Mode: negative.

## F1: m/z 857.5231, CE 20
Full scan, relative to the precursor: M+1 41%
857.520,100 (C45H78O13P- precursor) / 241.014,27 / 279.227,24 / 279.247,23 / 280.239,13 / 153.007,12 / 415.226,9 / 577.281,7 (C27H46O11P-) / 243.008,5 / 579.287,4
-> Likely formula C45H79O13P ([M-H]-, ion C45H78O13P-). Likely class: Glycerophospholipids. Estimated probability 0.97. Observed at 3.6 min.

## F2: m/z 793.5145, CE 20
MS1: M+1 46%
793.516,100 (C41H77O12S- precursor) / 225.008,8 (C6H9O7S-) / 537.278,6 (C25H45O10S-) / 164.988,2 (C4H5O5S-) / 206.995,1 / 538.285,1 / 122.980,1 / 255.230,1 / 226.009,1 / 537.473,1 (C34H65O2S-)
-> Level 3: SQDG 32:0 | C41H78O12S | [M-H]-. Observed at 3.8 min.

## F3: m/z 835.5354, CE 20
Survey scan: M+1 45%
835.530,100 (C43H80O13P- precursor) / 281.249,32 (C18H33O2-) / 255.233,22 (C16H31O2-) / 241.012,18 (C6H10O8P-) / 553.270,12 / 391.228,10 / 255.220,6 / 152.998,5 / 222.998,4 / 282.260,4
-> Head-group and chain ions give phosphatidylinositol: PI 16:0_18:1, C43H81O13P, [M-H]-. Double-bond positions are not determined. Observed at 3.9 min.

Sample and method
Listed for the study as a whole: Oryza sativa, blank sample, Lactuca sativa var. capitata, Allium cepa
Mass spectrometer: Waters Xevo G2 Q-Tof
Sample metadata: tissue: vegetative shoot apex, leaf; organism: Ananas comosus
Dataset: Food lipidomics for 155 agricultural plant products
